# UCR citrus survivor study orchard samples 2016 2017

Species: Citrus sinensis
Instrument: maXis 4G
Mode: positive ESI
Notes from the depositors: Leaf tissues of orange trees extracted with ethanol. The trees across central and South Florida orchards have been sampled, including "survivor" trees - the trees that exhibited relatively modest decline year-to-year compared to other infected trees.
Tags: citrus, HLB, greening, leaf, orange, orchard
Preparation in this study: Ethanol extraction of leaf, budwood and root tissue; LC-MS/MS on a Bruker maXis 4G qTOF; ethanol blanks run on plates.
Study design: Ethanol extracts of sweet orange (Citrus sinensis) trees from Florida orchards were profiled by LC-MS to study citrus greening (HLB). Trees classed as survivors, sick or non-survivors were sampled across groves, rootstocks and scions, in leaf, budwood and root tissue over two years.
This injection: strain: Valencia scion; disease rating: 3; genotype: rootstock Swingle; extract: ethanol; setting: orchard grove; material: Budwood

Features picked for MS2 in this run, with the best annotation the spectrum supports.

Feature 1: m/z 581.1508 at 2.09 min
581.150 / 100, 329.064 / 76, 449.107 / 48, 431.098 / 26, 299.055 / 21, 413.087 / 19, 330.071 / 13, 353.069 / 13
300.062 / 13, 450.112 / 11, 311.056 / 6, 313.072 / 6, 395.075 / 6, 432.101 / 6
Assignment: [M+H]+ of 2''-O-beta-D-Xylopyranosylorientin (C26H28O15); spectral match. O=c1cc(-c2ccc(O)c(O)c2)oc2c(C3OC(CO)C(O)C(O)C3OC3OCC(O)C(O)C3O)c(O)cc(O)c12 Regioisomers cannot be ruled out by MS2.
Assigned peaks: 581.150 C26H29O15+ (precursor); 449.107 C21H21O11+ (C5H8O4 lost); 431.098 C21H19O10+ (C5H10O5 lost); 413.087 C21H17O9+ (C5H12O6 lost); 353.069 C12H17O12+; 329.064 C17H13O7+; 313.072 C17H13O6+; 311.056 C17H11O6+; 299.055 C16H11O6+

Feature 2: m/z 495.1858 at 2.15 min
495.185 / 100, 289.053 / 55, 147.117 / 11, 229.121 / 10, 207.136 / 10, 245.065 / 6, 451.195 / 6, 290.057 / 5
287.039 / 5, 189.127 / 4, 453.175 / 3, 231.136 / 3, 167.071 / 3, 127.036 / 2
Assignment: Likely formula C22H32O11 ([M+Na]+, ion C22H32NaO11+). Estimated probability 0.92.
Assigned peaks: 451.195 C21H32NaO9+ (CO2 lost); 189.127 C13H17O+; 167.071 C9H11O3+; 147.117 C11H15+; 127.036 C4H8NaO3+

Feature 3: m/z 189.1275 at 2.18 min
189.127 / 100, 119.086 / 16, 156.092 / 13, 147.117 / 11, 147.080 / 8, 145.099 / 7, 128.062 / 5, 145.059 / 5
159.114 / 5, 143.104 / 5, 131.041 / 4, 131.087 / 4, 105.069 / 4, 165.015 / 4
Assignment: Composition C13H17O+; not identified further. Estimated probability 0.95.
Ranked candidates for C13H16O [M+H]+: 2-methyl-3-prop-2-enyl-1,6,7,7a-tetrahydroinden-5-one, C=CCC1=C(C)CC2CCC(=O)C=C12 (0.12); 6,10-dimethyl-4-methylidenespiro[4.5]deca-6,9-dien-8-one, C=C1CCCC12C(C)=CC(=O)C=C2C (0.08); 8-methyl-9-methylidenetricyclo[3.3.3.01,5]undec-7-en-2-one, C=C1CCC23CC=C(C)C12C(=O)CC3 (0.06); none of these (0.74)
Assigned peaks: 189.127 C13H17O+ (precursor); 147.117 C11H15+ (C2H2O lost); 147.080 C10H11O+ (C3H6 lost); 119.086 C9H11+ (C4H6O lost); 105.069 C8H9+ (C5H8O lost)

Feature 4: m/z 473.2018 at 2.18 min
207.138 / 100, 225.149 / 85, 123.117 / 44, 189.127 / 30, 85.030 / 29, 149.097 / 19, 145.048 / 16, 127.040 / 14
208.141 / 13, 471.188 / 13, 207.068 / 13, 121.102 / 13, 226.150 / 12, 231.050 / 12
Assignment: Likely formula C22H32O11 ([M+H]+, ion C22H33O11+). Estimated probability 0.93.
Assigned peaks: 231.050 C9H11O7+; 225.149 C13H21O3+; 207.138 C13H19O2+; 189.127 C13H17O+; 149.097 C10H13O+; 145.048 C6H9O4+; 127.040 C6H7O3+; 123.117 C9H15+; 121.102 C9H13+; 85.030 C4H5O2+

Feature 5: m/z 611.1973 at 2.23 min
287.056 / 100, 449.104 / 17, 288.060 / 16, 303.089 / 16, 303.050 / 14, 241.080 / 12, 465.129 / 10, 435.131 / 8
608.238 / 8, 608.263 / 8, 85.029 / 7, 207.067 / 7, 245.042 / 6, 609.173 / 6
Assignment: Composition C28H35O15+; not identified further. Estimated probability 1.00.
Assigned peaks: 449.104 C21H21O11+ (C7H14O4 lost); 303.050 C15H11O7+; 287.056 C15H11O6+; 207.067 C11H11O4+; 85.029 C4H5O2+

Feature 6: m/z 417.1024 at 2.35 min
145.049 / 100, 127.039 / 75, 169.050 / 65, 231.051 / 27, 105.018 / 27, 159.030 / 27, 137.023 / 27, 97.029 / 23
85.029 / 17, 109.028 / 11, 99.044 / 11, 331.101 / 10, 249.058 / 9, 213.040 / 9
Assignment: Likely formula C17H20O12 ([M+H]+, ion C17H21O12+). Estimated probability 0.97.
Assigned peaks: 331.101 C14H19O9+ (C3H2O3 lost); 249.058 C9H13O8+ (C8H8O4 lost); 231.051 C9H11O7+ (C8H10O5 lost); 213.040 C9H9O6+; 169.050 C8H9O4+; 159.030 C6H7O5+; 145.049 C6H9O4+; 137.023 C7H5O3+; 127.039 C6H7O3+; 109.028 C6H5O2+; 105.018 C3H5O4+; 99.044 C5H7O2+; 97.029 C5H5O2+; 85.029 C4H5O2+

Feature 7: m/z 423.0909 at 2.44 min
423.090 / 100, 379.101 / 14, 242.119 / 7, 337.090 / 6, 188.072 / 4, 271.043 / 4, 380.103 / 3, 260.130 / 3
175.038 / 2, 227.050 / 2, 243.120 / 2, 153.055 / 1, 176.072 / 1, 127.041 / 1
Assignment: Likely formula C17H20O11 ([M+Na]+, ion C17H20NaO11+). Estimated probability 0.96.
Assigned peaks: 423.090 C17H20NaO11+ (precursor); 379.101 C16H20NaO9+ (CO2 lost); 337.090 C14H18NaO8+ (C3H2O3 lost); 175.038 C10H7O3+; 153.055 C8H9O3+

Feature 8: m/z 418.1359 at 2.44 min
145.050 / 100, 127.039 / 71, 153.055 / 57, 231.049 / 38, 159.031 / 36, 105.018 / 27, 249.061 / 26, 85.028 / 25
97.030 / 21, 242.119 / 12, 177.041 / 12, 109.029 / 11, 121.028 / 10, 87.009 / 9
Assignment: Composition C17H24NO11+; not identified further. Class: Organooxygen compounds. Estimated probability 1.00.
Assigned peaks: 249.061 C9H13O8+ (C8H11NO3 lost); 242.119 C15H16NO2+ (C2H8O9 lost); 231.049 C9H11O7+ (C8H13NO4 lost); 177.041 C6H9O6+; 153.055 C8H9O3+; 145.050 C6H9O4+; 127.039 C6H7O3+; 121.028 C7H5O2+; 109.029 C6H5O2+; 105.018 C3H5O4+; 87.009 C3H3O3+; 85.028 C4H5O2+

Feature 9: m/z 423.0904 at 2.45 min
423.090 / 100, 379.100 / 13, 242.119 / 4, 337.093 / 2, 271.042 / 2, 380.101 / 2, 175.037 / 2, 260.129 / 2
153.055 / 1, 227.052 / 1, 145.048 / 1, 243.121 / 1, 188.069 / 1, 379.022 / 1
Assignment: Likely formula C17H20O11 ([M+Na]+, ion C17H20NaO11+). Estimated probability 0.97.
Assigned peaks: 423.090 C17H20NaO11+ (precursor); 379.100 C16H20NaO9+ (CO2 lost); 337.093 C16H17O8+ (CH3NaO3 lost); 271.042 C9H12NaO8+ (C8H8O3 lost); 227.052 C8H12NaO6+ (C9H8O5 lost); 153.055 C8H9O3+; 145.048 C4H10NaO4+

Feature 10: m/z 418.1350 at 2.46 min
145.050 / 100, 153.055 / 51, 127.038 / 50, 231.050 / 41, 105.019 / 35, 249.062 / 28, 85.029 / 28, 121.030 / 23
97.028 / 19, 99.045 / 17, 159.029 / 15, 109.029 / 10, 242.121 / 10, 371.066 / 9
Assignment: Composition C17H24NO11+; not identified further. Estimated probability 1.00.
Assigned peaks: 231.050 C9H11O7+ (C8H13NO4 lost); 159.029 C6H7O5+; 153.055 C8H9O3+; 145.050 C6H9O4+; 127.038 C6H7O3+; 109.029 C6H5O2+; 105.019 C3H5O4+; 99.045 C5H7O2+; 97.028 C5H5O2+; 85.029 C4H5O2+

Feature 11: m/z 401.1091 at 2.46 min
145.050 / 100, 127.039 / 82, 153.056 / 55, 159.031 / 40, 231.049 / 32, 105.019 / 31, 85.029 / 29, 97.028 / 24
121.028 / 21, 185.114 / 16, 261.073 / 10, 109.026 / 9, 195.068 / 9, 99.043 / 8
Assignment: Likely formula C17H20O11 ([M+H]+, ion C17H21O11+). Estimated probability 0.98.
Ranked candidates for C17H20O11 [M+H]+: COC(=O)c1ccccc1OC1OC(COC(=O)CC(=O)O)C(O)C(O)C1O (in silico) (0.18); none of these (0.82)
Assigned peaks: 231.049 C9H11O7+ (C8H10O4 lost); 153.056 C8H9O3+; 145.050 C6H9O4+; 127.039 C6H7O3+; 121.028 C7H5O2+; 105.019 C3H5O4+; 99.043 C5H7O2+; 97.028 C5H5O2+; 85.029 C4H5O2+

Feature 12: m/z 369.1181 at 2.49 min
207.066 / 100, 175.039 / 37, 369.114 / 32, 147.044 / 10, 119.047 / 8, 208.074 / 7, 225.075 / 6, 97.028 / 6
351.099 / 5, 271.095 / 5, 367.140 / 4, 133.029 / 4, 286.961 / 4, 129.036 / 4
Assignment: Composition C17H21O9+; not identified further. Estimated probability 1.00.
Assigned peaks: 369.114 C17H21O9+ (precursor); 271.095 C16H15O4+ (CH6O5 lost); 225.075 C11H13O5+ (C6H8O4 lost); 207.066 C11H11O4+ (C6H10O5 lost); 175.039 C10H7O3+ (C7H14O6 lost); 147.044 C9H7O2+; 97.028 C5H5O2+

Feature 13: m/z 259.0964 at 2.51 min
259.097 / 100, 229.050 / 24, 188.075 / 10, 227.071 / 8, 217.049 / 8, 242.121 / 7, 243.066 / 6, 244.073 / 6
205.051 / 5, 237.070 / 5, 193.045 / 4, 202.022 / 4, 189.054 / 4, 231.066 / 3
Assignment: Composition C15H15O4+; not identified further. Estimated probability 0.98.
Ranked candidates for C15H14O4 [M+H]+: 5-Methoxyseselin, COc1cc2c(c3oc(=O)ccc13)C=CC(C)(C)O2 (0.19); 4-methoxy-8,8-dimethylpyrano[2,3-f]chromen-2-one, COc1cc(=O)oc2c3c(ccc12)OC(C)(C)C=C3 (0.07); Xanthoxyletin, COc1c2c(cc3oc(=O)ccc13)OC(C)(C)C=C2 (0.06); none of these (0.68)
Assigned peaks: 259.097 C15H15O4+ (precursor); 243.066 C14H11O4+ (CH4 lost); 231.066 C13H11O4+ (C2H4 lost); 229.050 C13H9O4+ (C2H6 lost); 227.071 C14H11O3+ (CH4O lost); 217.049 C12H9O4+ (C3H6 lost); 189.054 C11H9O3+ (C4H6O lost)

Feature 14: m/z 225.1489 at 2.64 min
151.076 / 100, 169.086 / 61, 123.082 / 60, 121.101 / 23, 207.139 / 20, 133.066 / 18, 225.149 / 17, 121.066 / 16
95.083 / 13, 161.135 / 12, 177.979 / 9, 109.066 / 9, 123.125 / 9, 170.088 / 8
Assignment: Composition C13H21O3+; not identified further. Estimated probability 0.99.
Assigned peaks: 225.149 C13H21O3+ (precursor); 207.139 C13H19O2+ (H2O lost); 169.086 C9H13O3+ (C4H8 lost); 151.076 C9H11O2+ (C4H10O lost); 121.101 C9H13+ (C4H8O3 lost); 121.066 C8H9O+ (C5H12O2 lost)

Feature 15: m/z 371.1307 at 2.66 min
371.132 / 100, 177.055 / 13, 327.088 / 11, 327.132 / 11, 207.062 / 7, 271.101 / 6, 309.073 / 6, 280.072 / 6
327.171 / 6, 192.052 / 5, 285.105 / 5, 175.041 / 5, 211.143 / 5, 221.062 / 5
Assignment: No annotation.

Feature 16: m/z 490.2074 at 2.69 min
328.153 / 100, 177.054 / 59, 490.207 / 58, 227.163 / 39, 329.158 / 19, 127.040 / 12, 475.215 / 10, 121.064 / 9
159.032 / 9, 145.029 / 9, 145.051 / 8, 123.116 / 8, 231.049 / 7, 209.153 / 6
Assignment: Likely formula C25H31NO9 ([M+H]+, ion C25H32NO9+). Estimated probability 0.94.
Assigned peaks: 490.207 C25H32NO9+ (precursor); 328.153 C19H22NO4+ (C6H10O5 lost); 231.049 C9H11O7+; 227.163 C13H23O3+; 209.153 C13H21O2+; 177.054 C10H9O3+; 145.051 C6H9O4+; 145.029 C9H5O2+; 127.040 C6H7O3+; 123.116 C9H15+; 121.064 C8H9O+

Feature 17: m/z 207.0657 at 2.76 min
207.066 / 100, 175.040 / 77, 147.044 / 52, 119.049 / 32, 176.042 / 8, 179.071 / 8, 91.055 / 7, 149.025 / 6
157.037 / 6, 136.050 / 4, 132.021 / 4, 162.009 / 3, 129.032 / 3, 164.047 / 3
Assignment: Composition C11H11O4+; not identified further. Estimated probability 1.00.
Assigned peaks: 207.066 C11H11O4+ (precursor); 179.071 C10H11O3+ (CO lost); 175.040 C10H7O3+ (CH4O lost); 147.044 C9H7O2+ (C2H4O2 lost); 129.032 C9H5O+ (C2H6O3 lost); 119.049 C8H7O+ (C3H4O3 lost); 91.055 C7H7+ (C4H4O4 lost)

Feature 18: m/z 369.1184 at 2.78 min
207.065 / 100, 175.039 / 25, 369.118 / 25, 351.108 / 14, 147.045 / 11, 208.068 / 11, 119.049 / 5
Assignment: Composition C17H21O9+; not identified further. Class: Cinnamic acids and derivatives. Estimated probability 1.00.
Assigned peaks: 369.118 C17H21O9+ (precursor); 351.108 C17H19O8+ (H2O lost); 207.065 C11H11O4+ (C6H10O5 lost); 175.039 C10H7O3+ (C7H14O6 lost); 147.045 C9H7O2+; 119.049 C8H7O+

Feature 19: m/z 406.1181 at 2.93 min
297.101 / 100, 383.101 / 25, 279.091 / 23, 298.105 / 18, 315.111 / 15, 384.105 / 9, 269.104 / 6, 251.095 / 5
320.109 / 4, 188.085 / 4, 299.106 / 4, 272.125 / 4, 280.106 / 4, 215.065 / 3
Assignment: No confident match or formula.

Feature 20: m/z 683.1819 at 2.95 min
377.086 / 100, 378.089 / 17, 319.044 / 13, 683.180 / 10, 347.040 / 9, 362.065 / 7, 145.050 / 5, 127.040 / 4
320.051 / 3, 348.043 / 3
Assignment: Likely formula C30H34O18 ([M+H]+, ion C30H35O18+). Estimated probability 0.95.
Assigned peaks: 683.180 C30H35O18+ (precursor); 377.086 C18H17O9+; 347.040 C16H11O9+; 319.044 C15H11O8+; 145.050 C6H9O4+

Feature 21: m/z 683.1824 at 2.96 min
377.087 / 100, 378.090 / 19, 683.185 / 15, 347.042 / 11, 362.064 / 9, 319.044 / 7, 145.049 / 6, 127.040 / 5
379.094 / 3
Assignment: Likely formula C30H34O18 ([M+H]+, ion C30H35O18+). Estimated probability 0.93.
Assigned peaks: 683.185 C30H35O18+ (precursor); 377.087 C18H17O9+; 319.044 C15H11O8+; 145.049 C6H9O4+; 127.040 C6H7O3+

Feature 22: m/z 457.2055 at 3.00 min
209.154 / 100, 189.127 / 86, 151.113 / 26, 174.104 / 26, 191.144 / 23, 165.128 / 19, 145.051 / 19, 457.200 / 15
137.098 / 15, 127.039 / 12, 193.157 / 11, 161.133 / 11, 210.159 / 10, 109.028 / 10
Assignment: Likely formula C22H32O10 ([M+H]+, ion C22H33O10+). Estimated probability 0.92.
Ranked candidates for C22H32O10 [M+H]+: CC1=CC(=O)CC(C)(C)C1C=CC(C)OC1OC(COC(=O)CC(=O)O)C(O)C(O)C1O (in silico) (0.19); none of these (0.81)
Assigned peaks: 209.154 C13H21O2+; 193.157 C13H21O+; 191.144 C13H19O+; 189.127 C13H17O+; 165.128 C11H17O+; 161.133 C12H17+; 151.113 C10H15O+; 145.051 C6H9O4+; 127.039 C6H7O3+; 109.028 C6H5O2+

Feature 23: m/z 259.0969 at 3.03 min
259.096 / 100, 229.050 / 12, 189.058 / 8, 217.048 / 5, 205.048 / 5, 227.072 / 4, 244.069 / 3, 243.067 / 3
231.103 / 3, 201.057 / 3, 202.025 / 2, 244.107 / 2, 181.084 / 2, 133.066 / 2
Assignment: Composition C15H15O4+; not identified further. Estimated probability 0.99.
Assigned peaks: 229.050 C13H9O4+ (C2H6 lost); 227.072 C14H11O3+ (CH4O lost); 217.048 C12H9O4+ (C3H6 lost); 205.048 C11H9O4+ (C4H6 lost); 133.066 C9H9O+ (C6H6O3 lost)

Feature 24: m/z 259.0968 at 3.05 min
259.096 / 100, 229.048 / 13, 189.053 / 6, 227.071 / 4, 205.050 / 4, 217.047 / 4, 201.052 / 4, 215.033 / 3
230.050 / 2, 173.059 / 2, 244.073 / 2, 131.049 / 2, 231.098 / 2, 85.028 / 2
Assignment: Composition C15H15O4+; not identified further. Estimated probability 1.00.
Assigned peaks: 259.096 C15H15O4+ (precursor); 229.048 C13H9O4+ (C2H6 lost); 227.071 C14H11O3+ (CH4O lost); 215.033 C12H7O4+ (C3H8 lost); 205.050 C11H9O4+ (C4H6 lost); 189.053 C11H9O3+ (C4H6O lost); 173.059 C11H9O2+ (C4H6O2 lost); 131.049 C9H7O+ (C6H8O3 lost); 85.028 C4H5O2+ (C11H10O2 lost)

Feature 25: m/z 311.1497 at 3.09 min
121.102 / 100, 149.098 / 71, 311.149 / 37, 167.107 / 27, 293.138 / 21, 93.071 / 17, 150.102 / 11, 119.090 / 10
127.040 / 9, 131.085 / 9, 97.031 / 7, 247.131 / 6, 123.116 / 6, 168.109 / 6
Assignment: Composition C16H23O6+; not identified further. Estimated probability 1.00.
Assigned peaks: 311.149 C16H23O6+ (precursor); 293.138 C16H21O5+ (H2O lost); 247.131 C15H19O3+ (CH2O2 + H2O lost); 167.107 C10H15O2+ (C6H8O4 lost); 131.085 C10H11+ (C6H12O6 lost); 127.040 C6H7O3+ (C10H16O3 lost); 123.116 C9H15+ (C7H8O6 lost); 121.102 C9H13+ (C7H10O6 lost); 93.071 C7H9+

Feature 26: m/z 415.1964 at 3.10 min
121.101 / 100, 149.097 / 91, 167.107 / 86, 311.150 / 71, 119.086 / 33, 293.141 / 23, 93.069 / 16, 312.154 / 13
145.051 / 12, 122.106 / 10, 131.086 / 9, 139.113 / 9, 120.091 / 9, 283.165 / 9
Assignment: Composition C20H31O9+; not identified further. Estimated probability 0.99.
Assigned peaks: 311.150 C16H23O6+ (C4H8O3 lost); 293.141 C16H21O5+ (C4H10O4 lost); 167.107 C10H15O2+; 149.097 C10H13O+; 145.051 C6H9O4+; 131.086 C10H11+; 121.101 C9H13+; 119.086 C9H11+; 93.069 C7H9+

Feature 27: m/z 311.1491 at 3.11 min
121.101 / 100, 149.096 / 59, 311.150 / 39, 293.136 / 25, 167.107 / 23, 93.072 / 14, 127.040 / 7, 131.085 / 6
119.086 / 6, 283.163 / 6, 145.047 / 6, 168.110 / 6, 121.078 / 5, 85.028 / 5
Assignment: Composition C16H23O6+; not identified further. Estimated probability 1.00.
Assigned peaks: 311.150 C16H23O6+ (precursor); 293.136 C16H21O5+ (H2O lost); 167.107 C10H15O2+ (C6H8O4 lost); 149.096 C10H13O+ (C6H10O5 lost); 131.085 C10H11+ (C6H12O6 lost); 121.101 C9H13+ (C7H10O6 lost); 119.086 C9H11+ (C7H12O6 lost); 85.028 C4H5O2+

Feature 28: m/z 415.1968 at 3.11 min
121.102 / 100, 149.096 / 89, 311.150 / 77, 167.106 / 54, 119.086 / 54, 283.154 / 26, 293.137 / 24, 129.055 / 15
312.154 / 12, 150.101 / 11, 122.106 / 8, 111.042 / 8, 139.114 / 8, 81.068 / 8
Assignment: Composition C20H31O9+; not identified further. Estimated probability 0.99.
Assigned peaks: 311.150 C16H23O6+ (C4H8O3 lost); 293.137 C16H21O5+ (C4H10O4 lost); 283.154 C15H23O5+ (C5H8O4 lost); 167.106 C10H15O2+; 149.096 C10H13O+; 129.055 C6H9O3+; 121.102 C9H13+; 119.086 C9H11+

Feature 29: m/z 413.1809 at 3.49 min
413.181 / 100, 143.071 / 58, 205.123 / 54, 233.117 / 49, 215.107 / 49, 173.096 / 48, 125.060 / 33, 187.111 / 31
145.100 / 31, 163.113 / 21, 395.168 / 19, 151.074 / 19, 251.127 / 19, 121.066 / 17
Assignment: Composition C20H29O9+; not identified further. Estimated probability 1.00.
Assigned peaks: 413.181 C20H29O9+ (precursor); 395.168 C20H27O8+ (H2O lost); 251.127 C14H19O4+ (C6H10O5 lost); 233.117 C14H17O3+ (C6H12O6 lost); 215.107 C14H15O2+ (C6H14O7 lost); 205.123 C13H17O2+; 187.111 C13H15O+; 173.096 C12H13O+; 151.074 C9H11O2+; 145.100 C11H13+; 143.071 C7H11O3+; 125.060 C7H9O2+; 121.066 C8H9O+

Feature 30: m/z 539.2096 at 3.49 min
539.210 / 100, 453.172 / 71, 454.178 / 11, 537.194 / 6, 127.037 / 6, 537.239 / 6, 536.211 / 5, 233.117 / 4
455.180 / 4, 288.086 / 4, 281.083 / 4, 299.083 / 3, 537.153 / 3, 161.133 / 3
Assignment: Unknown.

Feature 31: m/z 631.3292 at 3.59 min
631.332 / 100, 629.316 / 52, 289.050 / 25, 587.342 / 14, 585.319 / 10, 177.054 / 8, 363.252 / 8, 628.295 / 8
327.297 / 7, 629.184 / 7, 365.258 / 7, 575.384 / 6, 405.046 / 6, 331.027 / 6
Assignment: Not annotated.

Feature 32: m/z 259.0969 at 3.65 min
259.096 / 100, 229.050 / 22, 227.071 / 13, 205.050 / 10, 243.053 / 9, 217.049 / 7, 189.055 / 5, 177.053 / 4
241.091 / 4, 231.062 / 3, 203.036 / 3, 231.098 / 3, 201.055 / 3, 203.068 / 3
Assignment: Composition C15H15O4+; not identified further. Estimated probability 0.99.
Assigned peaks: 259.096 C15H15O4+ (precursor); 229.050 C13H9O4+ (C2H6 lost); 227.071 C14H11O3+ (CH4O lost); 217.049 C12H9O4+ (C3H6 lost); 205.050 C11H9O4+ (C4H6 lost); 203.068 C12H11O3+ (C3H4O lost); 201.055 C12H9O3+ (C3H6O lost); 189.055 C11H9O3+ (C4H6O lost); 177.053 C10H9O3+ (C5H6O lost)

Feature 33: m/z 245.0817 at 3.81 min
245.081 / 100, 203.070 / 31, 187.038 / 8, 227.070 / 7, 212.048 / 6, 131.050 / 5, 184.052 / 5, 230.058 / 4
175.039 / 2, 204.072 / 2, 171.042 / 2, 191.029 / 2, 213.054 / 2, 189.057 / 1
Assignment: Likely formula C14H12O4 ([M+H]+, ion C14H13O4+). Estimated probability 0.95.
Ranked candidates for C14H12O4 [M+H]+: 7-methoxy-8-[(E)-3-oxobut-1-enyl]chromen-2-one, COc1ccc2ccc(=O)oc2c1C=CC(C)=O (0.12); Suberenone, COc1cc2oc(=O)ccc2cc1C=CC(C)=O (0.07); none of these (0.81)
Assigned peaks: 245.081 C14H13O4+ (precursor); 227.070 C14H11O3+ (H2O lost); 213.054 C13H9O3+ (CH4O lost); 203.070 C12H11O3+ (C2H2O lost); 187.038 C11H7O3+ (C3H6O lost); 175.039 C10H7O3+ (C4H6O lost); 131.050 C9H7O+ (C5H6O3 lost)
